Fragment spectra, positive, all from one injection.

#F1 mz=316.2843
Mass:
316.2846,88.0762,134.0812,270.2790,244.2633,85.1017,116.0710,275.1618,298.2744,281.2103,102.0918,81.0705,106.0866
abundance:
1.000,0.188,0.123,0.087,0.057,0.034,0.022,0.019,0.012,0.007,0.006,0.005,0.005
Ion formula C18H38NO3+; adduct and structure open. Confidence 0.96. Retention 9.5 min.
Peak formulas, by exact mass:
  316.2846 C18H38NO3+ (precursor)
  298.2744 C18H36NO2+ (loss of H2O)
  244.2633 C15H34NO+ (loss of C3H4O2)
  134.0812 C5H12NO3+
  116.0710 C5H10NO2+
  88.0762 C4H10NO+
  85.1017 C6H13+

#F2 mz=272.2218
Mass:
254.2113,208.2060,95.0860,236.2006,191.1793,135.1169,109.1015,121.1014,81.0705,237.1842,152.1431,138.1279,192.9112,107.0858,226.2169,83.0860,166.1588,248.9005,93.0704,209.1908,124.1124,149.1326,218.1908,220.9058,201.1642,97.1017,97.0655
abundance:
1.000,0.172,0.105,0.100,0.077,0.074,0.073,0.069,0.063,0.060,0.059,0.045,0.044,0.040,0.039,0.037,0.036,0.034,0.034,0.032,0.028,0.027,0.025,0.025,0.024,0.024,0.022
Ion C15H30NO3+, likely [M+H]+ of C15H29NO3; structure open. Confidence 0.98. Retention 8.8 min.
Ranked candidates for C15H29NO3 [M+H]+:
  15-amino-15-oxopentadecanoic acid, NC(=O)CCCCCCCCCCCCCC(=O)O (in silico) (0.16)
  not listed (0.84)
Peak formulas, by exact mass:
  254.2113 C15H28NO2+ (loss of H2O)
  208.2060 C14H26N+ (loss of CH2O2 + H2O)
  191.1793 C14H23+ (loss of CH7NO3)
  152.1431 C10H18N+
  138.1279 C9H16N+
  135.1169 C10H15+
  121.1014 C9H13+
  109.1015 C8H13+
  95.0860 C7H11+
  81.0705 C6H9+

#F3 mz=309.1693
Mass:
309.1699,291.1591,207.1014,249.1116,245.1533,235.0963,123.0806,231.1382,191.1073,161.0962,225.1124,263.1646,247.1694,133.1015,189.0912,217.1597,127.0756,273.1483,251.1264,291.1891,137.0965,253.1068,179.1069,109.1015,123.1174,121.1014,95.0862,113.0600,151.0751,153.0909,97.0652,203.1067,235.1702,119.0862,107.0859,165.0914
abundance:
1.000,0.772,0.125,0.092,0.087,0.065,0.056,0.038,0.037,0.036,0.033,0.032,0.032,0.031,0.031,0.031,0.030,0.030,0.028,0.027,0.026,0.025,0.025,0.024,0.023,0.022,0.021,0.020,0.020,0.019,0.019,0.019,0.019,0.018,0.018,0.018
Ion C17H25O5+, likely [M+H]+ of C17H24O5; structure open. Confidence 0.96. Retention 9.1 min.
Peak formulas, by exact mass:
  309.1699 C17H25O5+ (precursor)
  291.1591 C17H23O4+ (loss of H2O)
  263.1646 C16H23O3+ (loss of CH2O2)
  247.1694 C16H23O2+ (loss of CH2O3)
  235.0963 C13H15O4+ (loss of C4H10O)
  231.1382 C15H19O2+ (loss of C2H6O3)
  225.1124 C12H17O4+ (loss of C5H8O)
  207.1014 C12H15O3+
  191.1073 C12H15O2+
  161.0962 C11H13O+
  133.1015 C10H13+
  123.0806 C8H11O+

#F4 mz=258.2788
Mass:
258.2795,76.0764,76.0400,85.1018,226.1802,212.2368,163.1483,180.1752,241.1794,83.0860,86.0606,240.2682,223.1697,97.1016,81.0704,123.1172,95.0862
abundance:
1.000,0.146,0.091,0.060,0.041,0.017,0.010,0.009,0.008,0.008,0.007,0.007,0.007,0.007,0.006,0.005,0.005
Ion C16H36NO+, likely [M+H]+ of C16H35NO; structure open. Confidence 0.93. Retention 9.2 min.
Peak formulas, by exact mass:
  258.2795 C16H36NO+ (precursor)
  97.1016 C7H13+
  85.1018 C6H13+
  83.0860 C6H11+
  81.0704 C6H9+
  76.0764 C3H10NO+

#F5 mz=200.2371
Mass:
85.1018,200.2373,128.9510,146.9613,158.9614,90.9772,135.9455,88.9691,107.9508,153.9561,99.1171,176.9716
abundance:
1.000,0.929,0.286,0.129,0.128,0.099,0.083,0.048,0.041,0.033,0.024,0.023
Ion formula C13H30N+; adduct and structure open. Class: Organonitrogen compounds. Confidence 0.93. Retention 9.1 min.
Peak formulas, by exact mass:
  200.2373 C13H30N+ (precursor)
  85.1018 C6H13+

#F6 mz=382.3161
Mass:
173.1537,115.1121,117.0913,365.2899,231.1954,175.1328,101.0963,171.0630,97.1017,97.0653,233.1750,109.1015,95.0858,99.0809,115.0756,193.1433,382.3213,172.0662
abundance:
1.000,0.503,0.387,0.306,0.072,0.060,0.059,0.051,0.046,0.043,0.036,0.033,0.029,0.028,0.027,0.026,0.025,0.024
Ion C19H44NO6+, likely [M+NH4]+ of C19H40O6; structure open. Class: Organooxygen compounds. Confidence 0.98. Retention 9.6 min.
Peak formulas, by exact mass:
  382.3213 C19H44NO6+ (precursor)
  365.2899 C19H41O6+ (loss of NH3)
  175.1328 C9H19O3+
  173.1537 C10H21O2+
  117.0913 C6H13O2+
  115.1121 C7H15O+
  101.0963 C6H13O+
  97.1017 C7H13+
  97.0653 C6H9O+

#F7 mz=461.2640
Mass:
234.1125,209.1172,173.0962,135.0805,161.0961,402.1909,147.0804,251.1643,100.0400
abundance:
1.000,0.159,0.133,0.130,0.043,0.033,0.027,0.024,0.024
Ion C25H37N2O6+, likely [M+NH4]+ of C25H33NO6; structure open. Class: Benzene and substituted derivatives. Confidence 0.93. Retention 9.5 min.
Ranked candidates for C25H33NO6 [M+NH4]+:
  CC(C)OCC(O)COc1ccc(C(C)(C)c2ccc(OCC3CNC(=O)O3)cc2)cc1 (in silico) (0.20)
  not listed (0.80)
Peak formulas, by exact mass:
  234.1125 C13H16NO3+
  209.1172 C12H17O3+
  173.0962 C12H13O+
  161.0961 C11H13O+
  135.0805 C9H11O+

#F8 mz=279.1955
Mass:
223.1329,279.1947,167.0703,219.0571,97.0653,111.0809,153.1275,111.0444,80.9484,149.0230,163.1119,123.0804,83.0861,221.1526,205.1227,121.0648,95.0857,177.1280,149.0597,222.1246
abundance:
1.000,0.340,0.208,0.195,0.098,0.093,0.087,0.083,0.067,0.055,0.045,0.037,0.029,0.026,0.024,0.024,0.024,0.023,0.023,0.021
Ion formula C17H27O3+; adduct and structure open. Confidence 1.00. Retention 9.0 min.
Peak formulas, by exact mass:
  279.1947 C17H27O3+ (precursor)
  223.1329 C13H19O3+ (loss of C4H8)
  167.0703 C9H11O3+
  163.1119 C11H15O+
  153.1275 C10H17O+
  111.0809 C7H11O+
  111.0444 C6H7O2+
  97.0653 C6H9O+

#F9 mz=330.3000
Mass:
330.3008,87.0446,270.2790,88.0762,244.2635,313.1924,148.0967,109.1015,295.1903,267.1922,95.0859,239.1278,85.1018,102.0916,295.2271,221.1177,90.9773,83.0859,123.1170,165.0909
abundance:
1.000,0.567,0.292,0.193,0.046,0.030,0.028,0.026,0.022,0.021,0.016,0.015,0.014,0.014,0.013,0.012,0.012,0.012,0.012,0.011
Ion formula C19H40NO3+; adduct and structure open. Confidence 0.98. Retention 9.6 min.
Ranked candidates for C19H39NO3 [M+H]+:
  CCCCCCCCCCCCCN(CCO)CCOC(C)=O (in silico) (0.14)
  not listed (0.86)
Peak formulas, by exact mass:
  330.3008 C19H40NO3+ (precursor)
  244.2635 C15H34NO+ (loss of C4H6O2)
  148.0967 C6H14NO3+
  109.1015 C8H13+
  88.0762 C4H10NO+
  87.0446 C4H7O2+

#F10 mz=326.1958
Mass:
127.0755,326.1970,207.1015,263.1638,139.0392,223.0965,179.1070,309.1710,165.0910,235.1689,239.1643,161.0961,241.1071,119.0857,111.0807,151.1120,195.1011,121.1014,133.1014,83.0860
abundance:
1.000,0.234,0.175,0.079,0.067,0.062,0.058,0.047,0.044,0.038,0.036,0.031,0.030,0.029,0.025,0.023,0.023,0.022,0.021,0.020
Ion formula C17H28NO5+; adduct and structure open. Confidence 0.99. Retention 9.1 min.
Peak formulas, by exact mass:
  326.1970 C17H28NO5+ (precursor)
  309.1710 C17H25O5+ (loss of NH3)
  223.0965 C12H15O4+
  207.1015 C12H15O3+
  179.1070 C11H15O2+
  165.0910 C10H13O2+
  139.0392 C7H7O3+
  127.0755 C7H11O2+

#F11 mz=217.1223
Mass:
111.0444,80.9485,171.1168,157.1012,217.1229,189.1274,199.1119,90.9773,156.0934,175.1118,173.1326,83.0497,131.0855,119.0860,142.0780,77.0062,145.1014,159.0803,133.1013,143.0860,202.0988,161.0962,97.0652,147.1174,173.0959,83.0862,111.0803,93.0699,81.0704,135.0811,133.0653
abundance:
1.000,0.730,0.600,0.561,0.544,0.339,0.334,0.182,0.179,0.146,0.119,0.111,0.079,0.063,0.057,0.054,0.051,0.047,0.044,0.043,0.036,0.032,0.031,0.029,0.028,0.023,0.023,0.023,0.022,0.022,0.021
Ion formula C14H17O2+; adduct and structure open. Confidence 1.00. Retention 8.8 min.
Peak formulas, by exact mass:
  217.1229 C14H17O2+ (precursor)
  199.1119 C14H15O+ (loss of H2O)
  189.1274 C13H17O+ (loss of CO)
  175.1118 C12H15O+ (loss of C2H2O)
  173.1326 C13H17+ (loss of CO2)
  171.1168 C13H15+ (loss of CH2O2)
  159.0803 C11H11O+ (loss of C3H6O)
  157.1012 C12H13+ (loss of C2H4O2)
  156.0934 C12H12+•
  145.1014 C11H13+ (loss of C3H4O2)
  143.0860 C11H11+ (loss of C3H6O2)
  133.1013 C10H13+ (loss of C4H4O2)
  131.0855 C10H11+ (loss of C4H6O2)
  119.0860 C9H11+ (loss of C5H6O2)
  111.0444 C6H7O2+
  83.0497 C5H7O+

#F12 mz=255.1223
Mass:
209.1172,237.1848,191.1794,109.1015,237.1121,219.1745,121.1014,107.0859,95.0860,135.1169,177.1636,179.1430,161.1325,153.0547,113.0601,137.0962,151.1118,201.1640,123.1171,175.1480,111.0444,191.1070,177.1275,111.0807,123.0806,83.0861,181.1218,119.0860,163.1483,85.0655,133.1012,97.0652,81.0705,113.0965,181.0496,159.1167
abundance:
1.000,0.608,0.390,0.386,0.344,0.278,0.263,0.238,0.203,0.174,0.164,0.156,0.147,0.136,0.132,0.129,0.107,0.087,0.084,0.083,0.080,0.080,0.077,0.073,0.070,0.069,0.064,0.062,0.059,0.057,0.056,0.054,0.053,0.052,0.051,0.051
Ion formula C13H19O5+; adduct and structure open. Confidence 1.00. Retention 9.2 min.
Peak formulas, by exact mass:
  237.1121 C13H17O4+ (loss of H2O)
  209.1172 C12H17O3+ (loss of CH2O2)
  191.1070 C12H15O2+ (loss of CH2O2 + H2O)
  181.0496 C9H9O4+ (loss of C4H10O)
  177.1275 C12H17O+ (loss of CH2O4)
  159.1167 C12H15+ (loss of CH4O5)
  153.0547 C8H9O3+
  151.1118 C10H15O+
  137.0962 C9H13O+
  135.1169 C10H15+
  133.1012 C10H13+
  123.1171 C9H15+
  123.0806 C8H11O+
  121.1014 C9H13+
  119.0860 C9H11+
  113.0965 C7H13O+
  113.0601 C6H9O2+
  111.0807 C7H11O+
  111.0444 C6H7O2+
  109.1015 C8H13+
  107.0859 C8H11+
  97.0652 C6H9O+
  95.0860 C7H11+
  85.0655 C5H9O+
  83.0861 C6H11+
  81.0705 C6H9+

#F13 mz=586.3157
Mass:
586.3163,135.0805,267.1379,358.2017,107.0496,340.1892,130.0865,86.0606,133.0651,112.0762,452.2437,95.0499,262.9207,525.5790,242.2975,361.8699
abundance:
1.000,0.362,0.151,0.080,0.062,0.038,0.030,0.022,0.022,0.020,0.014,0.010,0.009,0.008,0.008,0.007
Ion C36H44NO6+, likely [M+H]+ of C36H43NO6; structure open. Class: Benzene and substituted derivatives. Confidence 0.94. Retention 8.8 min.
Ranked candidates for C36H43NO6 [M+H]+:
  CC(C)(c1ccc(O)cc1)c1ccc(OCC(O)CNCC(O)COc2ccc(C(C)(C)c3ccc(O)cc3)cc2)cc1 (in silico) (0.18)
  not listed (0.82)
Peak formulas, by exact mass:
  586.3163 C36H44NO6+ (precursor)
  358.2017 C21H28NO4+
  340.1892 C18H28O6+•
  267.1379 C18H19O2+
  135.0805 C9H11O+
  133.0651 C9H9O+
  130.0865 C6H12NO2+
  112.0762 C6H10NO+
  107.0496 C7H7O+
  86.0606 C4H8NO+

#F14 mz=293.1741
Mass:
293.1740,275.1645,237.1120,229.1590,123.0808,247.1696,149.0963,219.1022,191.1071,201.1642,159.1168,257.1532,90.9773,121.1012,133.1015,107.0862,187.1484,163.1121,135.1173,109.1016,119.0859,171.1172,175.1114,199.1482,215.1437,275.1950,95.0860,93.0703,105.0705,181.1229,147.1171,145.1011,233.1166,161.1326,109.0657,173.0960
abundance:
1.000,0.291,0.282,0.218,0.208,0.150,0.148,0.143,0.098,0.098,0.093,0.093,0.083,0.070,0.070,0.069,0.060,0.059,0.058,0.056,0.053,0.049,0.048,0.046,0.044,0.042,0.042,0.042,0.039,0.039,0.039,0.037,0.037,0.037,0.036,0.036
Ion formula C17H25O4+; adduct and structure open. Confidence 0.99. Retention 9.0 min.
Peak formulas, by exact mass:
  293.1740 C17H25O4+ (precursor)
  275.1645 C17H23O3+ (loss of H2O)
  247.1696 C16H23O2+ (loss of CH2O2)
  237.1120 C13H17O4+ (loss of C4H8)
  229.1590 C16H21O+ (loss of CH2O2 + H2O)
  219.1022 C13H15O3+ (loss of C4H10O)
  215.1437 C15H19O+ (loss of C2H6O3)
  201.1642 C15H21+ (loss of C2H4O4)
  199.1482 C15H19+ (loss of C2H6O4)
  191.1071 C12H15O2+
  187.1484 C14H19+
  181.1229 C11H17O2+
  175.1114 C12H15O+
  173.0960 C12H13O+
  171.1172 C13H15+
  163.1121 C11H15O+
  161.1326 C12H17+
  159.1168 C12H15+
  149.0963 C10H13O+
  147.1171 C11H15+
  145.1011 C11H13+
  135.1173 C10H15+
  133.1015 C10H13+
  123.0808 C8H11O+
  121.1012 C9H13+
  119.0859 C9H11+
  109.1016 C8H13+
  109.0657 C7H9O+
  107.0862 C8H11+
  105.0705 C8H9+
  95.0860 C7H11+
  93.0703 C7H9+

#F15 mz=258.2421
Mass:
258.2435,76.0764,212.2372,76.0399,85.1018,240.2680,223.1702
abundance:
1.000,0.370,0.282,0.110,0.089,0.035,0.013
Ion C15H32NO2+, likely [M+H]+ of C15H31NO2; structure open. Class: Carboxylic acids and derivatives. Confidence 0.95. Retention 9.4 min.
Ranked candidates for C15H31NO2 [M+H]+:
  2-(tridecylamino)acetic acid, CCCCCCCCCCCCCNCC(=O)O (0.21)
  not listed (0.79)
Peak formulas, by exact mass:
  258.2435 C15H32NO2+ (precursor)
  212.2372 C14H30N+ (loss of CH2O2)
  85.1018 C6H13+
  76.0764 C3H10NO+
  76.0399 C2H6NO2+

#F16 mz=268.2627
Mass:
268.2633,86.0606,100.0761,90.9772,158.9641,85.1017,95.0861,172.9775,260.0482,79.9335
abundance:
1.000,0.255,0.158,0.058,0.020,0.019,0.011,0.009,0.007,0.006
Ion formula C17H34NO+; adduct and structure open. Confidence 1.00. Retention 9.4 min.
Ranked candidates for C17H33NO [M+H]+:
  1-tridecylpyrrolidin-2-one, CCCCCCCCCCCCCN1CCCC1=O (0.12)
  not listed (0.88)
Peak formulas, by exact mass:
  268.2633 C17H34NO+ (precursor)
  100.0761 C5H10NO+
  95.0861 C7H11+
  86.0606 C4H8NO+
  85.1017 C6H13+

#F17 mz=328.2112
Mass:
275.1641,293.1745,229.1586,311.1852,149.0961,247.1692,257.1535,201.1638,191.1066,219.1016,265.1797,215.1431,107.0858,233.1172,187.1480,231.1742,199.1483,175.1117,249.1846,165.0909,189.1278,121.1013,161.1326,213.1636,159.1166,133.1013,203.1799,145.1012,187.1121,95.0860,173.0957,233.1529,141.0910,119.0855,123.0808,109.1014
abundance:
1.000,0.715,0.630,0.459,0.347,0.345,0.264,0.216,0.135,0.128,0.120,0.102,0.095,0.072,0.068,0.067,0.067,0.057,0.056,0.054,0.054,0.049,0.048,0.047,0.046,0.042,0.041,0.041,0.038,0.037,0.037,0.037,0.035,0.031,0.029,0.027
Ion C17H30NO5+, likely [M+NH4]+ of C17H26O5; structure open. Confidence 1.00. Retention 8.9 min.
Peak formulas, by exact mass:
  311.1852 C17H27O5+ (loss of NH3)
  275.1641 C17H23O3+ (loss of 2 H2O + NH3)
  257.1535 C17H21O2+ (loss of H9NO3)
  247.1692 C16H23O2+ (loss of CH7NO3)
  233.1172 C14H17O3+ (loss of C3H13NO2)
  231.1742 C16H23O+ (loss of CH7NO4)
  229.1586 C16H21O+ (loss of CH9NO4)
  215.1431 C15H19O+
  213.1636 C16H21+
  203.1799 C15H23+
  201.1638 C15H21+
  199.1483 C15H19+
  187.1480 C14H19+
  175.1117 C12H15O+
  165.0909 C10H13O2+
  161.1326 C12H17+
  159.1166 C12H15+
  149.0961 C10H13O+
  145.1012 C11H13+
  133.1013 C10H13+
  121.1013 C9H13+
  107.0858 C8H11+

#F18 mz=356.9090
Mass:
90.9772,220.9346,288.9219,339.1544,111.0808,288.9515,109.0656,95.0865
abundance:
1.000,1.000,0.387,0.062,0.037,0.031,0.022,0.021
No annotation. Retention 8.8 min.

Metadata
Acquired on: Q Exactive
Run type: blank
Method: positive mode
Data set: Environmental Metabolomics from Red Tide, Spring 2020 at Scripps Pier (San Diego, Southern California), TOM + SSA
Keywords: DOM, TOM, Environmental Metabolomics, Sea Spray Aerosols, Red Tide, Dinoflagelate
